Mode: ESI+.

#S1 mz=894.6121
strong (>30%): 285.2428 [C17H33O3+] 299.2581 [C18H35O3+] 325.2741 [C20H37O3+] 535.4728 [C34H63O4+]
medium (5-30%): 81.0702 [C6H9+] 83.0858 [C6H11+] 85.0286 [C4H5O2+] 93.0701 [C7H9+] 95.0857 [C7H11+] 97.0286 [C5H5O2+] 97.1015 [C7H13+] 109.1012 [C8H13+] 111.1169 [C8H15+] 121.1014 123.1170 [C9H15+] 127.0392 [C6H7O3+] 135.1168 [C10H15+] 137.1325 [C10H17+] 145.0497 [C6H9O4+] 311.2584 [C19H35O3+] 646.6125 [C42H80NO3+]
weak (<5%): 85.1016 [C6H13+] 91.9040 107.0852 149.1327 [C11H17+] 229.2156 251.2367 664.6202
Which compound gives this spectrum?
Fragments are those of a digalactosyldiacylglycerol. Mass fits DGDG 31:1, C46H84O15, as [M+NH4]+. Retention time: 581 s.

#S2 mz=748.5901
strong (>30%): 282.2787 [C18H36NO+] 568.5297 [C35H70NO4+ (loss of C6H12O6)]
medium (5-30%): 252.2691 [C17H34N+] 264.2686 [C18H34N+] 265.2534 [C18H33O+] 286.2746 [C17H36NO2+] 296.2954 [C19H38NO+] 300.2897 [C18H38NO2+] 532.5074 550.5177 [C35H68NO3+ (loss of C6H14O7)] 586.5426 [C35H72NO5+ (loss of C6H10O5)]
weak (<5%): 76.0459 81.0702 83.0858 86.0604 [C4H8NO+] 90.0547 91.9029 95.0855 97.1014 268.2626 [C17H34NO+] 270.2799 [C17H36NO+] 278.2840 294.2779 314.3049 318.3004 [C18H40NO3+] 327.2130 387.3419 492.3514
Which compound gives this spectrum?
Likely formula C41H81NO10 ([M+H]+, ion C41H82NO10+). Estimated probability 0.99. Retention time: 587 s.

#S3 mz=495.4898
strong (>30%): 95.0856 [C7H11+] 109.1014 [C8H13+] 478.4627 [C31H60NO2+ (loss of NH3)]
medium (5-30%): 81.0701 [C6H9+] 83.0858 [C6H11+] 97.1013 [C7H13+] 111.1169 [C8H15+] 121.1015 123.1169 [C9H15+] 135.1169 [C10H15+] 137.1324 [C10H17+] 149.1329 [C11H17+] 163.1485 [C12H19+] 443.4259 461.4353 495.4890 [C31H63N2O2+ precursor]
weak (<5%): 79.0544 85.1015 93.0704 100.0760 107.0855 [C8H11+] 125.1327 [C9H17+] 151.1486 165.1641 240.2328 254.2477 442.4404 460.4505 [C31H58NO+ (loss of H2O + NH3)]
What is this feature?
Best formula C31H62N2O2 as [M+H]+; not identified further. Retention time: 578 s.

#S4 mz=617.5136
strong (>30%): 81.0701 [C6H9+] 95.0856 [C7H11+] 617.5145 [C39H69O5+ precursor]
medium (5-30%): 79.0545 [C6H7+] 83.0858 [C6H11+] 93.0700 [C7H9+] 97.1013 [C7H13+] 105.0699 [C8H9+] 107.0856 [C8H11+] 109.1013 [C8H13+] 119.0856 [C9H11+] 121.1012 123.1168 [C9H15+] 131.0856 [C10H11+] 133.1013 [C10H13+] 135.1168 [C10H15+] 137.1325 [C10H17+] 145.1017 [C11H13+] 147.1168 [C11H15+] 149.1325 [C11H17+] 161.1328 [C12H17+] 163.1482 [C12H19+] 261.2221 [C18H29O+] 335.2576 [C21H35O3+] 337.2742 [C21H37O3+] 339.2895 [C21H39O3+] 525.4681 [C36H61O2+ (loss of C3H8O3)] 599.5039 [C39H67O4+ (loss of H2O)]
Annotation?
Best ion formula, uncertain: C39H69O5+. Estimated probability 0.70. Retention time: 590 s.

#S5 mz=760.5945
strong (>30%): 262.2535 [C18H32N+] 280.2641 [C18H34NO+] 580.5309 [C36H70NO4+ (loss of C6H12O6)]
medium (5-30%): 81.0700 [C6H9+] 91.9045 97.1013 [C7H13+] 107.0857 [C8H11+] 109.1017 [C8H13+] 119.0858 [C9H11+] 121.1019 133.1013 [C10H13+] 245.2265 [C18H29+] 250.2531 [C17H32N+] 263.2372 [C18H31O+] 298.2744 [C18H36NO2+] 300.2913 [C18H38NO2+] 315.9279 394.7820 562.5162 598.5414 [C36H72NO5+ (loss of C6H10O5)] 692.4791
What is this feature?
Likely formula C42H81NO10 ([M+H]+, ion C42H82NO10+). Estimated probability 0.96. Retention time: 588 s.

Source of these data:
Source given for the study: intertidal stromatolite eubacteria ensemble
MS platform: Q Exactive
Study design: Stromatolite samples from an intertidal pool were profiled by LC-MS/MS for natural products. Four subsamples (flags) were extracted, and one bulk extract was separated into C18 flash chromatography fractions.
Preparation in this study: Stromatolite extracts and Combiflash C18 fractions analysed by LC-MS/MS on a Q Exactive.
This injection: setting: intertidal pool
Study: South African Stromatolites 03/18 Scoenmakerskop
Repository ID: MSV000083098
